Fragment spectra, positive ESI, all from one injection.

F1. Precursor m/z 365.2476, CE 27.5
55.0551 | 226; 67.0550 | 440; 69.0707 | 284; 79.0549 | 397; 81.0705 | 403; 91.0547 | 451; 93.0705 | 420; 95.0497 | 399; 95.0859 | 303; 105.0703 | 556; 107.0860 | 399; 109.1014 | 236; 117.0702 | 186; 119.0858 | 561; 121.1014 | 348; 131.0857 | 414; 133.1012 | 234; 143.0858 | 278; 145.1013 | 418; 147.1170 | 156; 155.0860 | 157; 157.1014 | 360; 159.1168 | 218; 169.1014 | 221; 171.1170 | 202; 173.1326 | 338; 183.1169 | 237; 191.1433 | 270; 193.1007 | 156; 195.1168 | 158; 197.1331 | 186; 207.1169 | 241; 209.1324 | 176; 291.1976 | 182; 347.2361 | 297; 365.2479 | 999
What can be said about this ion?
Ion formula C25H33O2+; adduct and structure open.
Peak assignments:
365.2479 C25H33O2+ (precursor)
209.1324 C16H17+
207.1169 C16H15+
197.1331 C15H17+
195.1168 C15H15+
193.1007 C15H13+
191.1433 C13H19O+
183.1169 C14H15+
173.1326 C13H17+
171.1170 C13H15+
169.1014 C13H13+
159.1168 C12H15+
157.1014 C12H13+
155.0860 C12H11+
147.1170 C11H15+
145.1013 C11H13+
143.0858 C11H11+
133.1012 C10H13+
131.0857 C10H11+
121.1014 C9H13+
119.0858 C9H11+
117.0702 C9H9+
109.1014 C8H13+
107.0860 C8H11+
105.0703 C8H9+
95.0859 C7H11+
95.0497 C6H7O+
93.0705 C7H9+
91.0547 C7H7+
81.0705 C6H9+
79.0549 C6H7+
69.0707 C5H9+
67.0550 C5H7+
55.0551 C4H7+

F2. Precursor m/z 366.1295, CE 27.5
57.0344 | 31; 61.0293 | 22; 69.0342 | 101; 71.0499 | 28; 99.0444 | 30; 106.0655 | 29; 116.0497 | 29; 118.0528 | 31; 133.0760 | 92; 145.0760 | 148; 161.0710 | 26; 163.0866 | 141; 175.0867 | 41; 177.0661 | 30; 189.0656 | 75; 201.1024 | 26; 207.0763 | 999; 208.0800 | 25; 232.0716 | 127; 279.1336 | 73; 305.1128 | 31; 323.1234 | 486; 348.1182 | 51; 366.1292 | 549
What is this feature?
C16H20N3O7+; most likely C16H19N3O7 as [M+H]+. No structure assigned.
Peak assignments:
366.1292 C16H20N3O7+ (precursor)
348.1182 C16H18N3O6+ loss of H2O
323.1234 C15H19N2O6+ loss of HNCO
279.1336 C14H19N2O4+ loss of C2HNO3
232.0716 C11H10N3O3+
207.0763 C10H11N2O3+
189.0656 C10H9N2O2+
175.0867 C10H11N2O+
163.0866 C9H11N2O+
145.0760 C9H9N2+
133.0760 C8H9N2+
69.0342 C4H5O+

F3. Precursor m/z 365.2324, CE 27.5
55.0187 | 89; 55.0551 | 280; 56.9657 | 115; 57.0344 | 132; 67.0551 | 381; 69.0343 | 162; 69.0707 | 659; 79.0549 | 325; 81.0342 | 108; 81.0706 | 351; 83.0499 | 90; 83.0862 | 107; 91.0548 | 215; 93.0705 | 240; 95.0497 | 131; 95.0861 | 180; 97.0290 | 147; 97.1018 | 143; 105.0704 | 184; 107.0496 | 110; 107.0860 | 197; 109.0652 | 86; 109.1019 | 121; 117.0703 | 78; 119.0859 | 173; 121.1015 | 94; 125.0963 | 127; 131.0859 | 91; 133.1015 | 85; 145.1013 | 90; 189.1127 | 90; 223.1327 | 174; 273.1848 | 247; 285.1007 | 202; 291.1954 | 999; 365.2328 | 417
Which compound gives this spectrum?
Ion formula C21H33O5+; adduct and structure open.
Peak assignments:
365.2328 C21H33O5+ (precursor)
291.1954 C18H27O3+ loss of C3H6O2
273.1848 C18H25O2+ loss of C3H8O3
223.1327 C13H19O3+
189.1127 C9H17O4+
145.1013 C11H13+
133.1015 C10H13+
131.0859 C10H11+
125.0963 C8H13O+
121.1015 C9H13+
119.0859 C9H11+
117.0703 C9H9+
109.1019 C8H13+
109.0652 C7H9O+
107.0860 C8H11+
107.0496 C7H7O+
105.0704 C8H9+
97.1018 C7H13+
97.0290 C5H5O2+
95.0861 C7H11+
95.0497 C6H7O+
93.0705 C7H9+
91.0548 C7H7+
83.0862 C6H11+
83.0499 C5H7O+
81.0706 C6H9+
81.0342 C5H5O+
79.0549 C6H7+
69.0707 C5H9+
69.0343 C4H5O+
67.0551 C5H7+
57.0344 C3H5O+
55.0551 C4H7+
55.0187 C3H3O+

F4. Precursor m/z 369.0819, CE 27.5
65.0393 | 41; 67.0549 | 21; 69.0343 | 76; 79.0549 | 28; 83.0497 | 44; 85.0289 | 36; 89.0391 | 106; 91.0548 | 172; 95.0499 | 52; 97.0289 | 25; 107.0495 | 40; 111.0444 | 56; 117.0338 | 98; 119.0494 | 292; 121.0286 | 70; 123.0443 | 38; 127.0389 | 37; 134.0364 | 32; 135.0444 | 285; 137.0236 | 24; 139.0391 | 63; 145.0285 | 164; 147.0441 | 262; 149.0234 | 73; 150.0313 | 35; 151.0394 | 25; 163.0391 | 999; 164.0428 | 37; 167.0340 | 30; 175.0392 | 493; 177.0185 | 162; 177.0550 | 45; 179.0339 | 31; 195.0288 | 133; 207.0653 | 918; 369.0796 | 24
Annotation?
C16H17O10+; most likely C16H16O10 as [M+H]+. No structure assigned.
Structure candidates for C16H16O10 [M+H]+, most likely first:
COC(=O)C(CC(=O)O)C(OC(=O)C=Cc1ccc(O)c(O)c1)C(=O)O, p=0.10
COC(=O)CC(C(=O)O)C(OC(=O)C=Cc1ccc(O)c(O)c1)C(=O)O, p=0.06
O=C(O)OCC1OC(Oc2ccc3ccc(=O)oc3c2)C(O)C(O)C1O, p=0.06
other, p=0.78
Peak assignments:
369.0796 C16H17O10+ (precursor)
207.0653 C11H11O4+
195.0288 C9H7O5+
177.0550 C10H9O3+
177.0185 C9H5O4+
175.0392 C10H7O3+
163.0391 C9H7O3+
149.0234 C8H5O3+
147.0441 C9H7O2+
145.0285 C9H5O2+
139.0391 C7H7O3+
135.0444 C8H7O2+
121.0286 C7H5O2+
119.0494 C8H7O+
117.0338 C8H5O+
111.0444 C6H7O2+
107.0495 C7H7O+
95.0499 C6H7O+
91.0548 C7H7+
89.0391 C7H5+
83.0497 C5H7O+
69.0343 C4H5O+
65.0393 C5H5+

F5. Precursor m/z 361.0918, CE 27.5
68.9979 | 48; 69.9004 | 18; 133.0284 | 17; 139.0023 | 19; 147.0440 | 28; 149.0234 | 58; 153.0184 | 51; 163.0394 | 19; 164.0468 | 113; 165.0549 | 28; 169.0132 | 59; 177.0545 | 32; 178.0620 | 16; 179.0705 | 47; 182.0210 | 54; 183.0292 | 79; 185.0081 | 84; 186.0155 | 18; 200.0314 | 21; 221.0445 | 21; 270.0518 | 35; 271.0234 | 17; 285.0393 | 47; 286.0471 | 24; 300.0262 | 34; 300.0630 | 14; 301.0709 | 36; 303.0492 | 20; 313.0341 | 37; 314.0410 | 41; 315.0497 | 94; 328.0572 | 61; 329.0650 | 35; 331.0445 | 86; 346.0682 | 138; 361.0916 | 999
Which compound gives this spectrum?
C18H17O8+; most likely C18H16O8 as [M+H]+. No structure assigned.
Peak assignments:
361.0916 C18H17O8+ (precursor)
346.0682 C17H14O8+•
331.0445 C16H11O8+ loss of C2H6
329.0650 C17H13O7+ loss of CH4O
328.0572 C17H12O7+•
315.0497 C16H11O7+ loss of C2H6O
313.0341 C16H9O7+ loss of C2H8O
303.0492 C15H11O7+ loss of C3H6O
301.0709 C16H13O6+ loss of C2H4O2
300.0630 C16H12O6+•
300.0262 C15H8O7+•
286.0471 C15H10O6+•
285.0393 C15H9O6+ loss of C3H8O2
270.0518 C15H10O5+•
221.0445 C11H9O5+
200.0314 C8H8O6+•
186.0155 C7H6O6+•
185.0081 C7H5O6+
183.0292 C8H7O5+
182.0210 C8H6O5+•
179.0705 C10H11O3+
178.0620 C10H10O3+•
177.0545 C10H9O3+
169.0132 C7H5O5+
165.0549 C9H9O3+
164.0468 C9H8O3+•
163.0394 C9H7O3+
153.0184 C7H5O4+
149.0234 C8H5O3+
147.0440 C9H7O2+
133.0284 C8H5O2+
68.9979 C3HO2+

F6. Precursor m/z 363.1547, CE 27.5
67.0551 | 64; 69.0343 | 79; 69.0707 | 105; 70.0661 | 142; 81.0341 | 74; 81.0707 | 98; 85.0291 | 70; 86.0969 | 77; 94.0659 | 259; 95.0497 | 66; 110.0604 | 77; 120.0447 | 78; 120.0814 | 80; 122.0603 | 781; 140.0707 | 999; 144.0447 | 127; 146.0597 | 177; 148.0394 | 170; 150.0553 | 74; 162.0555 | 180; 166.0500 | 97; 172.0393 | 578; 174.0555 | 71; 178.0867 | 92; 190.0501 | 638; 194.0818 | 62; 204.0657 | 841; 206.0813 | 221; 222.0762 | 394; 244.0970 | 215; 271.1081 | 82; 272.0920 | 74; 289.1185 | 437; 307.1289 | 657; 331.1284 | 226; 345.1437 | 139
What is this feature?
Ion formula C18H23N2O6+; adduct and structure open.
Peak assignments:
345.1437 C18H21N2O5+ loss of H2O
331.1284 C17H19N2O5+ loss of CH4O
307.1289 C15H19N2O5+ loss of C3H4O
289.1185 C15H17N2O4+ loss of C3H6O2
272.0920 C15H14NO4+ loss of C3H9NO2
271.1081 C15H15N2O3+ loss of C3H8O3
244.0970 C14H14NO3+
222.0762 C11H12NO4+
206.0813 C11H12NO3+
204.0657 C11H10NO3+
194.0818 C10H12NO3+
190.0501 C10H8NO3+
178.0867 C10H12NO2+
174.0555 C10H8NO2+
172.0393 C10H6NO2+
166.0500 C8H8NO3+
162.0555 C9H8NO2+
150.0553 C8H8NO2+
148.0394 C8H6NO2+
146.0597 C9H8NO+
144.0447 C9H6NO+
140.0707 C7H10NO2+
122.0603 C7H8NO+
120.0814 C8H10N+
120.0447 C7H6NO+
110.0604 C6H8NO+
95.0497 C6H7O+
94.0659 C6H8N+
86.0969 C5H12N+
85.0291 C4H5O2+
81.0707 C6H9+
81.0341 C5H5O+
70.0661 C4H8N+
69.0707 C5H9+
69.0343 C4H5O+
67.0551 C5H7+

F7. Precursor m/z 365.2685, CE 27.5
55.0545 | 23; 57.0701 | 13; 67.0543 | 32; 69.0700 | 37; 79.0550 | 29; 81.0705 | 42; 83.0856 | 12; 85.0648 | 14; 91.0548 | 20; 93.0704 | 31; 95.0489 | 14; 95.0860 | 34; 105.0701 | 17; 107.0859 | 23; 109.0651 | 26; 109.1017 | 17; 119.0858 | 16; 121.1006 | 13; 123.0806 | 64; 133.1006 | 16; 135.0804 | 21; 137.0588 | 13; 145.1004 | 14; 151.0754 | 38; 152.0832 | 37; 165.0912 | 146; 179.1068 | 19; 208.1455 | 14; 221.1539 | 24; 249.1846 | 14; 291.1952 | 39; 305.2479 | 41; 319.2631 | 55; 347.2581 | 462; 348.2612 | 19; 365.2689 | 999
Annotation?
Ion formula C22H37O4+; adduct and structure open.
Peak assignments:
365.2689 C22H37O4+ (precursor)
347.2581 C22H35O3+ loss of H2O
319.2631 C21H35O2+ loss of CH2O2
305.2479 C20H33O2+ loss of C2H4O2
291.1952 C18H27O3+ loss of C4H10O
221.1539 C14H21O2+
179.1068 C11H15O2+
165.0912 C10H13O2+
151.0754 C9H11O2+
135.0804 C9H11O+
123.0806 C8H11O+
109.0651 C7H9O+
107.0859 C8H11+
95.0860 C7H11+
93.0704 C7H9+
91.0548 C7H7+
81.0705 C6H9+
79.0550 C6H7+
69.0700 C5H9+
67.0543 C5H7+
55.0545 C4H7+

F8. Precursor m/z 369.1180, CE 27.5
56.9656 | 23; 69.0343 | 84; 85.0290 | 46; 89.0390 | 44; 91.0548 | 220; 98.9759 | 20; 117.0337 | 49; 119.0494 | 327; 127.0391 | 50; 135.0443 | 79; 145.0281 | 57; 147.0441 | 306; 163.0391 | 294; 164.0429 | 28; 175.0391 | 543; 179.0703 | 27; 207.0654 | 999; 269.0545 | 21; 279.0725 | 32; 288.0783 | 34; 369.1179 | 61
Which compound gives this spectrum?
Ion formula C17H21O9+; adduct and structure open.
Structure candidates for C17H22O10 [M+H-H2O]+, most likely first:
COc1cc(C=CC(=O)OC2C(O)C(O)OC(CO)C2O)cc(OC)c1O, p=0.06
Sinapoylhexoside, COc1cc(C=CC(=O)OC2OC(CO)C(O)C(O)C2O)cc(OC)c1O, p=0.05
COc1cc(C=CC(=O)OCC2OC(O)C(O)C(O)C2O)cc(OC)c1O, p=0.04
other, p=0.85
Peak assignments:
369.1179 C17H21O9+ (precursor)
207.0654 C11H11O4+
175.0391 C10H7O3+
163.0391 C9H7O3+
147.0441 C9H7O2+
145.0281 C9H5O2+
135.0443 C8H7O2+
127.0391 C6H7O3+
119.0494 C8H7O+
117.0337 C8H5O+
91.0548 C7H7+
89.0390 C7H5+
85.0290 C4H5O2+
69.0343 C4H5O+

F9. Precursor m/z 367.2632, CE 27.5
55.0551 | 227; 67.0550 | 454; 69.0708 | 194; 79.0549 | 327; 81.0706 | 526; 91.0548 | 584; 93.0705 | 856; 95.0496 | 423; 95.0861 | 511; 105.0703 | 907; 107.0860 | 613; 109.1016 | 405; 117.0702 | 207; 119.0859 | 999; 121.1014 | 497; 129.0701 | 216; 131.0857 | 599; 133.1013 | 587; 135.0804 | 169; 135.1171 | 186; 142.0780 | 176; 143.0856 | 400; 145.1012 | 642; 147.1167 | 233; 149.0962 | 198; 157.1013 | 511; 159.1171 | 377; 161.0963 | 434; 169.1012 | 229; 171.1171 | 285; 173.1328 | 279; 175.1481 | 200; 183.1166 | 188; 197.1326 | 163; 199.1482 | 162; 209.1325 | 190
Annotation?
Ion formula C25H35O2+; adduct and structure open. Likely class: Prenol lipids.
Peak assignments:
209.1325 C16H17+
199.1482 C15H19+
197.1326 C15H17+
183.1166 C14H15+
175.1481 C13H19+
173.1328 C13H17+
171.1171 C13H15+
169.1012 C13H13+
161.0963 C11H13O+
159.1171 C12H15+
157.1013 C12H13+
149.0962 C10H13O+
147.1167 C11H15+
145.1012 C11H13+
143.0856 C11H11+
142.0780 C11H10+•
135.1171 C10H15+
135.0804 C9H11O+
133.1013 C10H13+
131.0857 C10H11+
129.0701 C10H9+
121.1014 C9H13+
119.0859 C9H11+
117.0702 C9H9+
109.1016 C8H13+
107.0860 C8H11+
105.0703 C8H9+
95.0861 C7H11+
95.0496 C6H7O+
93.0705 C7H9+
91.0548 C7H7+
81.0706 C6H9+
79.0549 C6H7+
69.0708 C5H9+
67.0550 C5H7+
55.0551 C4H7+

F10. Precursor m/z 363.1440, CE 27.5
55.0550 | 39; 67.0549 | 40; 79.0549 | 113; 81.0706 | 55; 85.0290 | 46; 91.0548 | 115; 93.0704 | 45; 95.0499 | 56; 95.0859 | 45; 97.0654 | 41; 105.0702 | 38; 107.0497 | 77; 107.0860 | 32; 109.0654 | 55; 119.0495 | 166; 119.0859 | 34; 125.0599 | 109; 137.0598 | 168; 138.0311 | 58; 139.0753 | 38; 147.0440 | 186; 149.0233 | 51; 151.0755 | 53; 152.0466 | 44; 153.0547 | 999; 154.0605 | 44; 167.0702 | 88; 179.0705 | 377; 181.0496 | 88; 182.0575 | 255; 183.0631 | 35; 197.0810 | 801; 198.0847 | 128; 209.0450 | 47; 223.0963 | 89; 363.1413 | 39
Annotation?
Ion formula C19H23O7+; adduct and structure open.
Peak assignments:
363.1413 C19H23O7+ (precursor)
223.0963 C12H15O4+
209.0450 C10H9O5+
197.0810 C10H13O4+
182.0575 C9H10O4+•
181.0496 C9H9O4+
179.0705 C10H11O3+
167.0702 C9H11O3+
153.0547 C8H9O3+
151.0755 C9H11O2+
149.0233 C8H5O3+
147.0440 C9H7O2+
137.0598 C8H9O2+
125.0599 C7H9O2+
119.0495 C8H7O+
109.0654 C7H9O+
107.0497 C7H7O+
97.0654 C6H9O+
95.0859 C7H11+
95.0499 C6H7O+
93.0704 C7H9+
91.0548 C7H7+
85.0290 C4H5O2+
81.0706 C6H9+
79.0549 C6H7+
67.0549 C5H7+

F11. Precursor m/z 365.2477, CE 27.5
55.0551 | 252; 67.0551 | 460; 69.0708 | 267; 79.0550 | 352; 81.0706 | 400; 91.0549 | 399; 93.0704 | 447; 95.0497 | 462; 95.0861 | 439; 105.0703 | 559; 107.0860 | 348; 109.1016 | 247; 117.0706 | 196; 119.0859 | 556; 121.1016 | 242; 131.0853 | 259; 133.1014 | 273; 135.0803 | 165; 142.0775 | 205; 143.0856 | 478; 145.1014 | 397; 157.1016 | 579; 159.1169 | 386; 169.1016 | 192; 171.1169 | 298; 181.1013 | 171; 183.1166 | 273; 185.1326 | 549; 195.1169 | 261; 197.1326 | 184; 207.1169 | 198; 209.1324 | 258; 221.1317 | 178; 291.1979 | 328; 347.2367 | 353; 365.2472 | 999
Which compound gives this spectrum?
Ion formula C25H33O2+; adduct and structure open.
Peak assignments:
365.2472 C25H33O2+ (precursor)
347.2367 C25H31O+ loss of H2O
221.1317 C17H17+
209.1324 C16H17+
207.1169 C16H15+
197.1326 C15H17+
195.1169 C15H15+
185.1326 C14H17+
183.1166 C14H15+
181.1013 C14H13+
171.1169 C13H15+
169.1016 C13H13+
159.1169 C12H15+
157.1016 C12H13+
145.1014 C11H13+
143.0856 C11H11+
142.0775 C11H10+•
135.0803 C9H11O+
133.1014 C10H13+
131.0853 C10H11+
121.1016 C9H13+
119.0859 C9H11+
117.0706 C9H9+
109.1016 C8H13+
107.0860 C8H11+
105.0703 C8H9+
95.0861 C7H11+
95.0497 C6H7O+
93.0704 C7H9+
91.0549 C7H7+
81.0706 C6H9+
79.0550 C6H7+
69.0708 C5H9+
67.0551 C5H7+
55.0551 C4H7+

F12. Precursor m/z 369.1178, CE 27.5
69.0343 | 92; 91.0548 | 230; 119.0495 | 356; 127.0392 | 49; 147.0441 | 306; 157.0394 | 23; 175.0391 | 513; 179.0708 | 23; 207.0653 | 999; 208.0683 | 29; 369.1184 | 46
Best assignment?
Ion formula C17H21O9+; adduct and structure open.
Structure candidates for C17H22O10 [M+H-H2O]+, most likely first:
COc1cc(C=CC(=O)OC2C(O)C(O)OC(CO)C2O)cc(OC)c1O, p=0.06
Sinapoylhexoside, COc1cc(C=CC(=O)OC2OC(CO)C(O)C(O)C2O)cc(OC)c1O, p=0.05
COc1cc(C=CC(=O)OCC2OC(O)C(O)C(O)C2O)cc(OC)c1O, p=0.04
other, p=0.85
Peak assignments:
369.1184 C17H21O9+ (precursor)
207.0653 C11H11O4+
175.0391 C10H7O3+
147.0441 C9H7O2+
127.0392 C6H7O3+
119.0495 C8H7O+
91.0548 C7H7+
69.0343 C4H5O+

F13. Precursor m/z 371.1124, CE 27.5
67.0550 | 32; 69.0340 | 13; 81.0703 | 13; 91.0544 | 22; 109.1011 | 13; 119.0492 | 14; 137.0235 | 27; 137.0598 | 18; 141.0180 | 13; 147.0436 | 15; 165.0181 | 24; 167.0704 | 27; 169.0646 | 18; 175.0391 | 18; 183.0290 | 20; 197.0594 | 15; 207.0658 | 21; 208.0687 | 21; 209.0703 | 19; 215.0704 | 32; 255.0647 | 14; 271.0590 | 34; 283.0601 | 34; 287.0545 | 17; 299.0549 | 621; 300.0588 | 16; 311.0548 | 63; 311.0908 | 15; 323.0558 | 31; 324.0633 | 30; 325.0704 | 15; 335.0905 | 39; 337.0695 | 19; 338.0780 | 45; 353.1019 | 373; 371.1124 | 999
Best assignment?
Level 3: related to the [M+H]+ ion of Solorinic acid, CCCCCC(=O)c1c(O)cc2c(c1O)C(=O)c1c(O)cc(OC)cc1C2=O, with -CH2 (-14.0157 Da). Formula C20H18O7, [M+H]+. The link is tentative. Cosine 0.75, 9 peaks.
Peak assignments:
371.1124 C20H19O7+ (precursor)
353.1019 C20H17O6+ loss of H2O
325.0704 C18H13O6+ loss of C2H6O
311.0548 C17H11O6+ loss of C3H8O
299.0549 C16H11O6+ loss of C4H8O
287.0545 C15H11O6+ loss of C5H8O
283.0601 C16H11O5+ loss of C4H8O2
81.0703 C6H9+
67.0550 C5H7+

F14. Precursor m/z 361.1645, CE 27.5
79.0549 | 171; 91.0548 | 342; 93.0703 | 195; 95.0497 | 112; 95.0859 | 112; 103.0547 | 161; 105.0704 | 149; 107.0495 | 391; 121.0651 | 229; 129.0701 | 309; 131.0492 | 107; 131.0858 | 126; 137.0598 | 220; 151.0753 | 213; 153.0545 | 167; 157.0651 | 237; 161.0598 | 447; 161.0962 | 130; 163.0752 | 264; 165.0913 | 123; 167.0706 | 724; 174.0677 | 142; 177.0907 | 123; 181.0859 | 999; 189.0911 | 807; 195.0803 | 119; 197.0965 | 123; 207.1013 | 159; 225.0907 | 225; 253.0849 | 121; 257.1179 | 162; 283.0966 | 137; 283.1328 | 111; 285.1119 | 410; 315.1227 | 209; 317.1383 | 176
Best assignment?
Ion formula C20H25O6+; adduct and structure open.
Peak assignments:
317.1383 C18H21O5+ loss of C2H4O
315.1227 C18H19O5+ loss of C2H6O
285.1119 C17H17O4+ loss of C3H8O2
283.1328 C18H19O3+ loss of C2H6O3
283.0966 C17H15O4+ loss of C3H10O2
257.1179 C16H17O3+
225.0907 C15H13O2+
207.1013 C12H15O3+
197.0965 C14H13O+
195.0803 C14H11O+
189.0911 C12H13O2+
181.0859 C10H13O3+
177.0907 C11H13O2+
174.0677 C11H10O2+•
167.0706 C9H11O3+
165.0913 C10H13O2+
163.0752 C10H11O2+
161.0962 C11H13O+
161.0598 C10H9O2+
157.0651 C11H9O+
153.0545 C8H9O3+
151.0753 C9H11O2+
137.0598 C8H9O2+
131.0858 C10H11+
131.0492 C9H7O+
129.0701 C10H9+
121.0651 C8H9O+
107.0495 C7H7O+
105.0704 C8H9+
103.0547 C8H7+
95.0859 C7H11+
95.0497 C6H7O+
93.0703 C7H9+
91.0548 C7H7+
79.0549 C6H7+

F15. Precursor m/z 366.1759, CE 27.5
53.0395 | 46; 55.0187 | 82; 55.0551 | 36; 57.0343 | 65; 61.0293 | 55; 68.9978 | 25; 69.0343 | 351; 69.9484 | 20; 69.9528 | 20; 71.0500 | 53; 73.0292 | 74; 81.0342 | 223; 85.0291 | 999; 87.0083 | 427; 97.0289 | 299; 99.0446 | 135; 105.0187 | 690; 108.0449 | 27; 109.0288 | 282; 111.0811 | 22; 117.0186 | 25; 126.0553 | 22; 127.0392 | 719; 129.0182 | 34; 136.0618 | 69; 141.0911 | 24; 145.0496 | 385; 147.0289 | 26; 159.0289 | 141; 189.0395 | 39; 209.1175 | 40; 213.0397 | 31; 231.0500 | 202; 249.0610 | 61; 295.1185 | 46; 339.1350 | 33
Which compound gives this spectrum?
C15H28NO9+; most likely C15H24O9 as [M+NH4]+. No structure assigned.
Structure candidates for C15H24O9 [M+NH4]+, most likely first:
CCC=CCCOC1OC(COC(=O)CC(=O)O)C(O)C(O)C1O, p=0.43
other, p=0.57
Peak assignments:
295.1185 C15H19O6+ loss of H9NO3
249.0610 C9H13O8+
209.1175 C12H17O3+
159.0289 C6H7O5+
145.0496 C6H9O4+
127.0392 C6H7O3+
109.0288 C6H5O2+
105.0187 C3H5O4+
99.0446 C5H7O2+
97.0289 C5H5O2+
87.0083 C3H3O3+
85.0291 C4H5O2+
81.0342 C5H5O+
73.0292 C3H5O2+
71.0500 C4H7O+
69.0343 C4H5O+
61.0293 C2H5O2+
57.0343 C3H5O+
55.0187 C3H3O+
53.0395 C4H5+

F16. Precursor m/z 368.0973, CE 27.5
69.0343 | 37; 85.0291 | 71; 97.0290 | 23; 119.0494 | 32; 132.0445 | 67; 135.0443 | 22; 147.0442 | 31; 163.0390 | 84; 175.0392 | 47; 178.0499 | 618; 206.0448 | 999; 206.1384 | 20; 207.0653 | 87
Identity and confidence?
C16H18NO9+; most likely C16H17NO9 as [M+H]+. No structure assigned.
Structure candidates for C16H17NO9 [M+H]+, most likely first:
Xanthurenate-8-O-glucoside, O=C(O)c1cc(O)c2cccc(OC3OC(CO)C(O)C(O)C3O)c2n1, p=0.19
O=C(O)c1cc(OC2OC(CO)C(O)C(O)C2O)c2cccc(O)c2n1, p=0.03
other, p=0.78
Peak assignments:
207.0653 C11H11O4+
206.0448 C10H8NO4+
178.0499 C9H8NO3+
175.0392 C10H7O3+
163.0390 C9H7O3+
132.0445 C8H6NO+
85.0291 C4H5O2+

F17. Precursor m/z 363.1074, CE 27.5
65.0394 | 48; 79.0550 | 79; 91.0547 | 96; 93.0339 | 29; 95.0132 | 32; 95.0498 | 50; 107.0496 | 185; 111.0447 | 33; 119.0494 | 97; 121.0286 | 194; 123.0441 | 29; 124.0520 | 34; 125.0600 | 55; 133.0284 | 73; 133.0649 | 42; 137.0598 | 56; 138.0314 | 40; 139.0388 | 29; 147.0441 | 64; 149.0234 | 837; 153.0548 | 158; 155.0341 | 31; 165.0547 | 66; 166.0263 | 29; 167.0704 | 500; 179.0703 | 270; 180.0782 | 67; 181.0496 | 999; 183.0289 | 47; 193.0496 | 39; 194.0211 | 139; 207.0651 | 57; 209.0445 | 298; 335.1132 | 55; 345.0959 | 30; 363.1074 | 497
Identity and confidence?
C18H19O8+; most likely C18H18O8 as [M+H]+. No structure assigned. Likely class: Isoflavonoids.
Peak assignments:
363.1074 C18H19O8+ (precursor)
335.1132 C17H19O7+ loss of CO
209.0445 C10H9O5+
207.0651 C11H11O4+
194.0211 C9H6O5+•
183.0289 C8H7O5+
181.0496 C9H9O4+
179.0703 C10H11O3+
167.0704 C9H11O3+
165.0547 C9H9O3+
153.0548 C8H9O3+
149.0234 C8H5O3+
147.0441 C9H7O2+
137.0598 C8H9O2+
133.0649 C9H9O+
133.0284 C8H5O2+
125.0600 C7H9O2+
121.0286 C7H5O2+
119.0494 C8H7O+
107.0496 C7H7O+
95.0498 C6H7O+
91.0547 C7H7+
79.0550 C6H7+
65.0394 C5H5+

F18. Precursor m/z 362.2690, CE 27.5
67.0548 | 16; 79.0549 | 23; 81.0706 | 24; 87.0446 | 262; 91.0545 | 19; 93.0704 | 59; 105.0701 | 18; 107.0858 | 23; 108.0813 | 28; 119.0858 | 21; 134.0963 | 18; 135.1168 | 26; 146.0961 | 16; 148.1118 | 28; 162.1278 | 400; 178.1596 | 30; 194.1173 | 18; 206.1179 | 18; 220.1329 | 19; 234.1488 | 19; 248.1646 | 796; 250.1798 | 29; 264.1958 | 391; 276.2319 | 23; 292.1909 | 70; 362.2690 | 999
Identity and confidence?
Ion formula C22H36NO3+; adduct and structure open.
Peak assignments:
362.2690 C22H36NO3+ (precursor)
292.1909 C17H26NO3+ loss of C5H10
264.1958 C16H26NO2+ loss of C6H10O
248.1646 C15H22NO2+
162.1278 C11H16N+
93.0704 C7H9+
87.0446 C4H7O2+

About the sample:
Study organism: Wisteria sinensis
Acquired on: Q Exactive
Study: Reference metabolome of Wisteria sinensis, several tissues, redundant spectra removed
